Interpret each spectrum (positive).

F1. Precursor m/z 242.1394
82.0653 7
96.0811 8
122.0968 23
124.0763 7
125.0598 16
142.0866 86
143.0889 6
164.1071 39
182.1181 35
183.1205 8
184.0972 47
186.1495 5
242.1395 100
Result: Ion formula C12H20NO4+; adduct and structure open. Confidence 0.98. Elutes at 350 s.
Assigned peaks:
  82.0653: C5H8N+
  96.0811: C6H10N+
  122.0968: C8H12N+
  124.0763: C7H10NO+
  125.0598: C7H9O2+
  142.0866: C7H12NO2+
  164.1071: C10H14NO+ (loss of C2H6O3)
  182.1181: C10H16NO2+ (loss of C2H4O2)
  184.0972: C9H14NO3+ (loss of C3H6O)
  186.1495: C10H20NO2+ (loss of C2O2)
  242.1395: C12H20NO4+ precursor

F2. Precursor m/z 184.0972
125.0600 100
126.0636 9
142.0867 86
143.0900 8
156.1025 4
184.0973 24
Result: C9H14NO3+; most likely C9H13NO3 as [M+H]+. No structure assigned. Confidence 0.84. Elutes at 364 s.
Assigned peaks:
  125.0600: C7H9O2+ (loss of C2H5NO)
  142.0867: C7H12NO2+ (loss of C2H2O)
  156.1025: C8H14NO2+ (loss of CO)
  184.0973: C9H14NO3+ precursor

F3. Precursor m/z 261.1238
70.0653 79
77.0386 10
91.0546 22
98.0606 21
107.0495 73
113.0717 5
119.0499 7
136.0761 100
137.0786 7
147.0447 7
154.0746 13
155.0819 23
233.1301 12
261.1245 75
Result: [M+H]+ of cyclo(tyrosyl-prolyl) (C14H16N2O3); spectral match. O=C1C(Cc2ccc(O)cc2)N=C(O)C2CCCN12. Elutes at 405 s.
Assigned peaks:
  70.0653: C4H8N+ pyrrolinium (proline/pyrrolidine immonium)
  98.0606: C5H8NO+
  107.0495: C7H7O+ hydroxybenzyl
  113.0717: C5H9N2O+
  119.0499: C8H7O+
  136.0761: C8H10NO+ tyrosine immonium
  147.0447: C9H7O2+
  154.0746: C7H10N2O2+•
  155.0819: C7H11N2O2+ (*C1N=C(O)C2CCCN2C1=O)
  233.1301: C13H17N2O2+ (loss of CO)
  261.1245: C14H17N2O3+ precursor

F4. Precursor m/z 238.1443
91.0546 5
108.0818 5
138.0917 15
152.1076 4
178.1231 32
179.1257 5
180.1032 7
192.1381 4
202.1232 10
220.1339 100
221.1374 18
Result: C13H20NO3+; most likely C13H19NO3 as [M+H]+. No structure assigned. Confidence 0.91. Elutes at 414 s.
Assigned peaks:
  91.0546: C7H7+
  108.0818: C7H10N+
  138.0917: C8H12NO+
  152.1076: C9H14NO+ (loss of C4H6O2)
  178.1231: C11H16NO+ (loss of C2H4O2)
  180.1032: C10H14NO2+ (loss of C3H6O)
  192.1381: C12H18NO+ (loss of CH2O2)
  202.1232: C13H16NO+ (loss of 2 H2O)
  220.1339: C13H18NO2+ (loss of H2O)

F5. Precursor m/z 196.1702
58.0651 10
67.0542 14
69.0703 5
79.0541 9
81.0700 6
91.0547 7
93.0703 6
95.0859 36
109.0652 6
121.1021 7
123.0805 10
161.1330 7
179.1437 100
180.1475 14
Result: Ion formula C12H22NO+; adduct and structure open. Confidence 1.00. Elutes at 424 s.
Structure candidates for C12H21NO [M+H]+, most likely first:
  0.20 3-Amino-5,7-dimethyl-1-adamantanol, CC12CC3(C)CC(N)(C1)CC(O)(C2)C3
  0.17 3-(1-aminoethyl)adamantan-1-ol, CC(N)C12CC3CC(CC(O)(C3)C1)C2
  0.63 something else
Assigned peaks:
  67.0542: C5H7+
  69.0703: C5H9+
  79.0541: C6H7+
  81.0700: C6H9+
  91.0547: C7H7+
  93.0703: C7H9+
  95.0859: C7H11+
  109.0652: C7H9O+ (loss of C5H13N)
  121.1021: C9H13+ (loss of C3H9NO)
  123.0805: C8H11O+ (loss of C4H11N)
  161.1330: C12H17+ (loss of H2O + NH3)
  179.1437: C12H19O+ (loss of NH3)

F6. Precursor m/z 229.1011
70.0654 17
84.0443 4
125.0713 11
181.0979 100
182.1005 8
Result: Ion formula C10H17N2O2S+; adduct and structure open. Confidence 1.00. Elutes at 435 s.
Assigned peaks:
  70.0654: C4H8N+
  84.0443: C4H6NO+
  125.0713: C6H9N2O+
  181.0979: C9H13N2O2+ (loss of CH4S)

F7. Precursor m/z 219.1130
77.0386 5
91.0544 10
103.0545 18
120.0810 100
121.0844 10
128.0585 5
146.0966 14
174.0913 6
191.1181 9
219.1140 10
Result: C12H15N2O2+; most likely C12H14N2O2 as [M+H]+. No structure assigned. Confidence 0.99. Elutes at 445 s.
Structure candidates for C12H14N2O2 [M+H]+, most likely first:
  0.45 Cyclo(L-Phe-Ala), CC1NC(=O)C(Cc2ccccc2)NC1=O
  0.55 something else
Assigned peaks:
  77.0386: C6H5+
  91.0544: C7H7+
  103.0545: C8H7+
  120.0810: C8H10N+ (loss of C4H5NO2)
  146.0966: C10H12N+ (loss of C2H3NO2)
  174.0913: C11H12NO+ (loss of CH3NO)
  191.1181: C11H15N2O+ (loss of CO)
  219.1140: C12H15N2O2+ precursor

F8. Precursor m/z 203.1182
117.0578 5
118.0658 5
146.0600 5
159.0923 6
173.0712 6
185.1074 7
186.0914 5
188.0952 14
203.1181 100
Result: Ion formula C12H15N2O+; adduct and structure open. Confidence 0.98. Elutes at 447 s.
Structure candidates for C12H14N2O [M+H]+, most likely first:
  0.24 6-methyl-3,4-dihydro-2H-pyrimido[1,2-b]isoindol-6-ol, CC1(O)c2ccccc2C2=NCCCN21
  0.04 CC1=CC(=O)C(=Cc2[nH]c(C)cc2C)N1
  0.72 something else
Assigned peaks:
  117.0578: C8H7N+•
  118.0658: C8H8N+ (loss of C4H7NO)
  146.0600: C9H8NO+ (loss of C3H7N)
  159.0923: C10H11N2+ (loss of C2H4O)
  173.0712: C10H9N2O+ (loss of C2H6)
  185.1074: C12H13N2+ (loss of H2O)
  186.0914: C12H12NO+ (loss of NH3)
  188.0952: C11H12N2O+•
  203.1181: C12H15N2O+ precursor

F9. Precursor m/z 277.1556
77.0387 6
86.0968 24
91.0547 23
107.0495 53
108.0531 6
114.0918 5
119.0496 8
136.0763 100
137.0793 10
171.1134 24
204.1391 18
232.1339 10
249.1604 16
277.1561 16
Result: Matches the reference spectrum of Cyclo(Tyr-Leu). Formula C15H20N2O3, ion [M+H]+, structure CC(C)CC1NC(=O)C(Cc2ccc(O)cc2)NC1=O. A positional isomer or stereoisomer could give the same spectrum. Elutes at 452 s.
Assigned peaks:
  86.0968: C5H12N+
  91.0547: C7H7+
  107.0495: C7H7O+
  114.0918: C6H12NO+
  119.0496: C8H7O+
  136.0763: C8H10NO+
  171.1134: C8H15N2O2+
  204.1391: C13H18NO+ (loss of C2H3NO2)
  232.1339: C14H18NO2+ (loss of CH3NO)
  249.1604: C14H21N2O2+ (loss of CO)
  277.1561: C15H21N2O3+ precursor

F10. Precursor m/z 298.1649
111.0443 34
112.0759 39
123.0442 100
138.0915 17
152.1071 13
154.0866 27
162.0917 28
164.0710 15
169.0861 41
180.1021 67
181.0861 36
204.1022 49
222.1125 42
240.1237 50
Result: Ion formula C15H24NO5+; adduct and structure open. Confidence 0.96. Elutes at 458 s.
Assigned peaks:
  111.0443: C6H7O2+
  112.0759: C6H10NO+
  123.0442: C7H7O2+
  138.0915: C8H12NO+
  152.1071: C9H14NO+
  154.0866: C8H12NO2+
  162.0917: C10H12NO+
  164.0710: C9H10NO2+
  169.0861: C9H13O3+
  180.1021: C10H14NO2+
  181.0861: C10H13O3+
  204.1022: C12H14NO2+ (loss of C3H10O3)
  222.1125: C12H16NO3+ (loss of C3H8O2)
  240.1237: C12H18NO4+ (loss of C3H6O)

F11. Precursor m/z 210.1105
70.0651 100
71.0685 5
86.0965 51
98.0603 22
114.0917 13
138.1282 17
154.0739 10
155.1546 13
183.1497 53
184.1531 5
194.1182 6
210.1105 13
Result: C9H17NNaO3+; most likely C9H17NO3 as [M+Na]+. No structure assigned. This ion alone may not settle the call. Confidence 0.91. Elutes at 472 s.
Assigned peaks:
  70.0651: C4H8N+
  86.0965: C5H12N+
  98.0603: C5H8NO+
  114.0917: C6H12NO+ (loss of C3H5NaO2)
  210.1105: C9H17NNaO3+ precursor

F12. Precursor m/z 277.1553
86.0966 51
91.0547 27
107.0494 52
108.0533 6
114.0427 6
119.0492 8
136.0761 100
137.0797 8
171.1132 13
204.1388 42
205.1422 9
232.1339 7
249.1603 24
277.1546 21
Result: Putatively Cyclo(Tyr-Leu) (C15H20N2O3, [M+H]+): CC(C)CC1NC(=O)C(Cc2ccc(O)cc2)NC1=O Stereochemistry is not determined. Elutes at 477 s.
Assigned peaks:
  86.0966: C5H12N+
  91.0547: C7H7+
  107.0494: C7H7O+
  119.0492: C8H7O+
  136.0761: C8H10NO+
  171.1132: C8H15N2O2+
  204.1388: C13H18NO+ (loss of C2H3NO2)
  232.1339: C14H18NO2+ (loss of CH3NO)
  249.1603: C14H21N2O2+ (loss of CO)
  277.1546: C15H21N2O3+ precursor

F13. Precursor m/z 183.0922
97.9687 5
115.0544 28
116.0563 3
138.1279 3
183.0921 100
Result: C12H11N2+; most likely C12H10N2 as [M+H]+. No structure assigned. Confidence 0.98. Elutes at 482 s.
Structure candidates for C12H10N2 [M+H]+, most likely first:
  0.11 Harman, Cc1nccc2c1[nH]c1ccccc12
  0.89 something else
Assigned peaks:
  115.0544: C9H7+ (loss of C3H4N2)
  183.0921: C12H11N2+ precursor

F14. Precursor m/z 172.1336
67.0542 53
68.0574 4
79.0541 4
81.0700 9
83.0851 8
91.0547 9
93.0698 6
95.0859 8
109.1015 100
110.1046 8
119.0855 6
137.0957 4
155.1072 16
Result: Ion formula C9H18NO2+; adduct and structure open. Confidence 1.00. Elutes at 485 s.
Assigned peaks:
  67.0542: C5H7+
  79.0541: C6H7+ (loss of C3H11NO2)
  81.0700: C6H9+ (loss of C3H9NO2)
  83.0851: C6H11+ (loss of C3H7NO2)
  91.0547: C7H7+ (loss of C2H11NO2)
  93.0698: C7H9+ (loss of C2H9NO2)
  95.0859: C7H11+ (loss of C2H7NO2)
  109.1015: C8H13+ (loss of CH5NO2)
  119.0855: C9H11+ (loss of 2 H2O + NH3)
  137.0957: C9H13O+ (loss of H2O + NH3)
  155.1072: C9H15O2+ (loss of NH3)

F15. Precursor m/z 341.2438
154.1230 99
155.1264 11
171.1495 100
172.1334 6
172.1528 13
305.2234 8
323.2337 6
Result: Best ion formula, uncertain: C18H33N2O4+. Confidence 0.79. Elutes at 580 s.
Assigned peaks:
  154.1230: C9H16NO+
  171.1495: C9H19N2O+
  172.1334: C9H18NO2+
  305.2234: C18H29N2O2+ (loss of 2 H2O)
  323.2337: C18H31N2O3+ (loss of H2O)

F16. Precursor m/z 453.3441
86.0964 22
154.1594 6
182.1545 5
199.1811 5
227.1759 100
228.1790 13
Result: Ion formula C24H45N4O4+; adduct and structure open. Class: Carboxylic acids and derivatives. Confidence 1.00. Elutes at 580 s.
Assigned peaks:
  86.0964: C5H12N+
  154.1594: C10H20N+
  182.1545: C11H20NO+
  199.1811: C11H23N2O+
  227.1759: C12H23N2O2+

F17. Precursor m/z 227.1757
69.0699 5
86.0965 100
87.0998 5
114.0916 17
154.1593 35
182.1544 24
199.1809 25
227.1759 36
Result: Ion formula C12H23N2O2+; adduct and structure open. Confidence 1.00. Elutes at 581 s.
Assigned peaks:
  69.0699: C5H9+
  86.0965: C5H12N+
  114.0916: C6H12NO+
  154.1593: C10H20N+ (loss of C2H3NO2)
  182.1544: C11H20NO+ (loss of CH3NO)
  199.1809: C11H23N2O+ (loss of CO)
  227.1759: C12H23N2O2+ precursor

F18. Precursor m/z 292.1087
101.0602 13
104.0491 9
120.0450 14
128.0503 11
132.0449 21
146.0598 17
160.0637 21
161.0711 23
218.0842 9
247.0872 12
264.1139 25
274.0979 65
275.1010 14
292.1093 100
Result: C17H14N3O2+; most likely C17H13N3O2 as [M+H]+. No structure assigned. Confidence 0.98. Elutes at 612 s.
Structure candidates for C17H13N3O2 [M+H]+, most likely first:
  0.13 O=C1Nc2ccccc2C1Cc1nc2ccccc2c(=O)[nH]1 (in silico)
  0.08 O=c1c2ccccc2nc2n1C1Nc3ccccc3C1(O)C2
  0.79 something else
Assigned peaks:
  104.0491: C7H6N+
  120.0450: C7H6NO+
  128.0503: C9H6N+
  132.0449: C8H6NO+
  146.0598: C9H8NO+
  160.0637: C9H8N2O+•
  161.0711: C9H9N2O+
  218.0842: C15H10N2+•
  247.0872: C16H11N2O+ (loss of CH3NO)
  264.1139: C16H14N3O+ (loss of CO)
  274.0979: C17H12N3O+ (loss of H2O)
  292.1093: C17H14N3O2+ precursor

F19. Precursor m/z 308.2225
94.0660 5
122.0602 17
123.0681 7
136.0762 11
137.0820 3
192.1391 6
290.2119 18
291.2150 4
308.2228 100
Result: C18H30NO3+; most likely C18H29NO3 as [M+H]+. No structure assigned. Confidence 0.97. Elutes at 633 s.
Structure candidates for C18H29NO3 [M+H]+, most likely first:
  0.18 1-hydroxy-12-(5-hydroxy-6-methylpyridin-2-yl)dodecan-6-one, Cc1nc(CCCCCCC(=O)CCCCCO)ccc1O
  0.04 Cc1ccc(O)c(CCCCCCCCCCCC(=O)O)n1 (in silico)
  0.78 something else
Assigned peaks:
  94.0660: C6H8N+
  122.0602: C7H8NO+
  123.0681: C7H9NO+•
  136.0762: C8H10NO+
  192.1391: C12H18NO+
  290.2119: C18H28NO2+ (loss of H2O)
  308.2228: C18H30NO3+ precursor

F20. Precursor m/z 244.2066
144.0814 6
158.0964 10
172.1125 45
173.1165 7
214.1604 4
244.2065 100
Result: Ion formula C17H26N+; adduct and structure open. Confidence 0.99. Elutes at 672 s.
Assigned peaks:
  144.0814: C10H10N+
  158.0964: C11H12N+ (loss of C6H14)
  172.1125: C12H14N+ (loss of C5H12)
  214.1604: C15H20N+ (loss of C2H6)
  244.2065: C17H26N+ precursor

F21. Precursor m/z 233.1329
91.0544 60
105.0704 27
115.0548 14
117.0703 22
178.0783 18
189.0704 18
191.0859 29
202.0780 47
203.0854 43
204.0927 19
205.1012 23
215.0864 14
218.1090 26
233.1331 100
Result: Ion formula C18H17+; adduct and structure open. Confidence 1.00. Elutes at 674 s.
Assigned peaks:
  91.0544: C7H7+
  105.0704: C8H9+
  115.0548: C9H7+
  117.0703: C9H9+
  178.0783: C14H10+•
  189.0704: C15H9+ (loss of C3H8)
  191.0859: C15H11+ (loss of C3H6)
  203.0854: C16H11+ (loss of C2H6)
  205.1012: C16H13+ (loss of C2H4)
  218.1090: C17H14+•
  233.1331: C18H17+ precursor

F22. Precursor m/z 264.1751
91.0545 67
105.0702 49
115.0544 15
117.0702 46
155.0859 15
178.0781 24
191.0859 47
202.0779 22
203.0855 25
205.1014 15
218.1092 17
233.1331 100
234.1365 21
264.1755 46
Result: Ion formula C19H22N+; adduct and structure open. Confidence 1.00. Elutes at 675 s.
Assigned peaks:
  91.0545: C7H7+
  105.0702: C8H9+
  115.0544: C9H7+
  117.0702: C9H9+
  155.0859: C12H11+
  178.0781: C14H10+•
  191.0859: C15H11+ (loss of C4H11N)
  205.1014: C16H13+ (loss of C3H9N)
  218.1092: C17H14+•
  233.1331: C18H17+ (loss of CH5N)
  264.1755: C19H22N+ precursor

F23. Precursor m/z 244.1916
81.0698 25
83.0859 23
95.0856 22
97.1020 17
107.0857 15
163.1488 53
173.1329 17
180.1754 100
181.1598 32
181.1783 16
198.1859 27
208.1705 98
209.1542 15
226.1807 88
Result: Ion formula C13H26NO3+; adduct and structure open. Confidence 1.00. Elutes at 699 s.
Assigned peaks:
  81.0698: C6H9+
  83.0859: C6H11+
  95.0856: C7H11+
  97.1020: C7H13+
  107.0857: C8H11+
  163.1488: C12H19+ (loss of CH7NO3)
  173.1329: C13H17+ (loss of H9NO3)
  180.1754: C12H22N+ (loss of CH2O2 + H2O)
  181.1598: C12H21O+ (loss of CH5NO2)
  198.1859: C12H24NO+ (loss of CH2O2)
  208.1705: C13H22NO+ (loss of 2 H2O)
  209.1542: C13H21O2+ (loss of H2O + NH3)
  226.1807: C13H24NO2+ (loss of H2O)

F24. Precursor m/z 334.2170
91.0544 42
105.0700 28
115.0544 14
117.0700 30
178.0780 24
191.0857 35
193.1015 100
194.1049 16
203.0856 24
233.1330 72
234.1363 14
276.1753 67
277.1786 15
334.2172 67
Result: C23H28NO+; most likely C23H27NO as [M+H]+. No structure assigned. Confidence 0.95. Elutes at 703 s.
Structure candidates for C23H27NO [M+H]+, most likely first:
  0.10 CC(=O)CCN(C)CCC=C1c2ccccc2CCc2ccccc21 (in silico)
  0.90 something else
Assigned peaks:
  91.0544: C7H7+
  105.0700: C8H9+
  115.0544: C9H7+
  117.0700: C9H9+
  178.0780: C14H10+•
  191.0857: C15H11+
  193.1015: C15H13+
  203.0856: C16H11+
  233.1330: C18H17+
  276.1753: C20H22N+ (loss of C3H6O)
  334.2172: C23H28NO+ precursor

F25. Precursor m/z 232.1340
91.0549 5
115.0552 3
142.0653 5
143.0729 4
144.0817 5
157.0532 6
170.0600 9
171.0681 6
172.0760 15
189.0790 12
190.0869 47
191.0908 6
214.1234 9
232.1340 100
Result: C14H18NO2+; most likely C14H17NO2 as [M+H]+. No structure assigned. Confidence 0.98. Elutes at 714 s.
Assigned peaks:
  91.0549: C7H7+
  115.0552: C9H7+
  142.0653: C10H8N+ (loss of C4H10O2)
  144.0817: C10H10N+ (loss of C4H8O2)
  157.0532: C10H7NO+•
  170.0600: C11H8NO+ (loss of C3H10O)
  171.0681: C11H9NO+•
  172.0760: C11H10NO+ (loss of C3H8O)
  189.0790: C11H11NO2+•
  190.0869: C11H12NO2+ (loss of C3H6)
  214.1234: C14H16NO+ (loss of H2O)
  232.1340: C14H18NO2+ precursor

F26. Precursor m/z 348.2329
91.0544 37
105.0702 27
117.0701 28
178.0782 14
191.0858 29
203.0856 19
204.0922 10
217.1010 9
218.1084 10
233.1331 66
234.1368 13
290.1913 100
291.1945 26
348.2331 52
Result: C24H30NO+; most likely C24H29NO as [M+H]+. No structure assigned. Confidence 0.91. Elutes at 720 s.
Assigned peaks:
  91.0544: C7H7+
  105.0702: C8H9+
  117.0701: C9H9+
  178.0782: C14H10+•
  191.0858: C15H11+
  203.0856: C16H11+
  217.1010: C17H13+
  233.1331: C18H17+
  290.1913: C21H24N+ (loss of C3H6O)
  348.2331: C24H30NO+ precursor

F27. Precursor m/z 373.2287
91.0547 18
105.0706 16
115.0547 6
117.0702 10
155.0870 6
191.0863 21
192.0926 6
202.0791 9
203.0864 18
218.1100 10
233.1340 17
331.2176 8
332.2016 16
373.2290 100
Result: Best ion formula, uncertain: C25H29N2O+. Confidence 0.66. Elutes at 738 s.
Assigned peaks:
  91.0547: C7H7+
  105.0706: C8H9+
  115.0547: C9H7+
  117.0702: C9H9+
  155.0870: C12H11+
  191.0863: C15H11+
  202.0791: C16H10+•
  203.0864: C16H11+
  218.1100: C17H14+•
  233.1340: C18H17+
  331.2176: C23H27N2+ (loss of C2H2O)
  332.2016: C23H26NO+ (loss of C2H3N)
  373.2290: C25H29N2O+ precursor

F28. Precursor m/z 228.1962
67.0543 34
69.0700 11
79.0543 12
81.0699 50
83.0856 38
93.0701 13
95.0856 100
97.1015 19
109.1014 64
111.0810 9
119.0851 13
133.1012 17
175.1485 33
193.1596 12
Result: Ion formula C13H26NO2+; adduct and structure open. Confidence 1.00. Elutes at 750 s.
Assigned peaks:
  67.0543: C5H7+
  69.0700: C5H9+
  79.0543: C6H7+
  81.0699: C6H9+
  83.0856: C6H11+
  93.0701: C7H9+
  95.0856: C7H11+
  97.1015: C7H13+
  109.1014: C8H13+
  111.0810: C7H11O+
  119.0851: C9H11+
  133.1012: C10H13+ (loss of C3H13NO2)
  175.1485: C13H19+ (loss of 2 H2O + NH3)
  193.1596: C13H21O+ (loss of H2O + NH3)

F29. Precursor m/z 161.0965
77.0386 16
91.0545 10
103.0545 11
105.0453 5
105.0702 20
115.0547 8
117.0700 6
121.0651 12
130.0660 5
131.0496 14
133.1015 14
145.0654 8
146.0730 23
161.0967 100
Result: Ion formula C11H13O+; adduct and structure open. Confidence 0.99. Elutes at 775 s.
Assigned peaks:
  77.0386: C6H5+ (loss of C5H8O)
  91.0545: C7H7+ (loss of C4H6O)
  103.0545: C8H7+ (loss of C3H6O)
  105.0702: C8H9+ (loss of C3H4O)
  115.0547: C9H7+ (loss of C2H6O)
  117.0700: C9H9+ (loss of C2H4O)
  121.0651: C8H9O+ (loss of C3H4)
  131.0496: C9H7O+ (loss of C2H6)
  133.1015: C10H13+ (loss of CO)
  145.0654: C10H9O+ (loss of CH4)
  146.0730: C10H10O+•
  161.0967: C11H13O+ precursor

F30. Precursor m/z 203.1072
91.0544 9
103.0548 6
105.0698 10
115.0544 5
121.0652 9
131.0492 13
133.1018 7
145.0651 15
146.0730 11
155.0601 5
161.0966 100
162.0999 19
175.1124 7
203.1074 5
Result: Ion formula C13H15O2+; adduct and structure open. Confidence 1.00. Elutes at 776 s.
Assigned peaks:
  91.0544: C7H7+
  103.0548: C8H7+
  105.0698: C8H9+ (loss of C5H6O2)
  115.0544: C9H7+ (loss of C4H8O2)
  121.0652: C8H9O+ (loss of C5H6O)
  131.0492: C9H7O+ (loss of C4H8O)
  133.1018: C10H13+ (loss of C3H2O2)
  145.0651: C10H9O+ (loss of C3H6O)
  146.0730: C10H10O+•
  161.0966: C11H13O+ (loss of C2H2O)
  175.1124: C12H15O+ (loss of CO)
  203.1074: C13H15O2+ precursor

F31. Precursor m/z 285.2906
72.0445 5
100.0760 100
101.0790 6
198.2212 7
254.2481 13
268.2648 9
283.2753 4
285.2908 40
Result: C17H37N2O+; most likely C17H36N2O as [M+H]+. No structure assigned. Confidence 0.97. Elutes at 779 s.
Structure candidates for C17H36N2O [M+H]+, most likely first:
  0.21 CCCCCCCCCCCCNCCCNC(C)=O (in silico)
  0.07 CCCCCCCCCCCNCCCCNC(C)=O
  0.72 something else
Assigned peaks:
  72.0445: C3H6NO+
  100.0760: C5H10NO+
  254.2481: C16H32NO+ (loss of CH5N)
  268.2648: C17H34NO+ (loss of NH3)
  285.2908: C17H37N2O+ precursor

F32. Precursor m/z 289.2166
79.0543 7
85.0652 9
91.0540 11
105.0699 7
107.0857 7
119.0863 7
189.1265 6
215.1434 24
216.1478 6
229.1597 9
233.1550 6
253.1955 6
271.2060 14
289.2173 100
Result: Ion formula C19H29O2+; adduct and structure open. Confidence 0.99. Elutes at 845 s.
Structure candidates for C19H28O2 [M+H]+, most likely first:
  0.11 C=C(C)C(=O)C12C(=O)C(C)CCC1C(C)CC2C=C(C)C
  0.05 Dehydroepiandrosterone, CC12CCC3C(CC=C4CC(O)CCC43C)C1CCC2=O
  0.04 C=C1C(O)C2CCC(C)(C)C(=O)C2=C(CC(C)C)C12CC2
  0.80 something else
Assigned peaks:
  79.0543: C6H7+
  85.0652: C5H9O+
  91.0540: C7H7+
  105.0699: C8H9+
  107.0857: C8H11+
  119.0863: C9H11+
  215.1434: C15H19O+ (loss of C4H10O)
  229.1597: C16H21O+ (loss of C3H8O)
  233.1550: C15H21O2+ (loss of C4H8)
  253.1955: C19H25+ (loss of 2 H2O)
  271.2060: C19H27O+ (loss of H2O)
  289.2173: C19H29O2+ precursor

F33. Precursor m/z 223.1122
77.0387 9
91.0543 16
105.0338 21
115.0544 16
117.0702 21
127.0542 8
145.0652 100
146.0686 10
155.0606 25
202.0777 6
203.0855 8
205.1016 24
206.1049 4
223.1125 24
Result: C16H15O+; most likely C16H14O as [M+H]+. No structure assigned. Confidence 0.98. Elutes at 857 s.
Assigned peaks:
  77.0387: C6H5+
  91.0543: C7H7+
  105.0338: C7H5O+
  115.0544: C9H7+
  117.0702: C9H9+
  127.0542: C10H7+ (loss of C6H8O)
  145.0652: C10H9O+ (loss of C6H6)
  205.1016: C16H13+ (loss of H2O)
  223.1125: C16H15O+ precursor

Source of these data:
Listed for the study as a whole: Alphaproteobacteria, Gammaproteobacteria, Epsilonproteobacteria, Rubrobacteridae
MS platform: maXis
Study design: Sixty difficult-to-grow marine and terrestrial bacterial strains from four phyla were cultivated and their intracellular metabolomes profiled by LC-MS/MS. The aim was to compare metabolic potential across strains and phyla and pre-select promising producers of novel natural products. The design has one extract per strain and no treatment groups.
Sample: method: C18 reversed phase, positive ESI, maXis QToF; extract: acetone extract of biomass; material: bacterial cells
Study: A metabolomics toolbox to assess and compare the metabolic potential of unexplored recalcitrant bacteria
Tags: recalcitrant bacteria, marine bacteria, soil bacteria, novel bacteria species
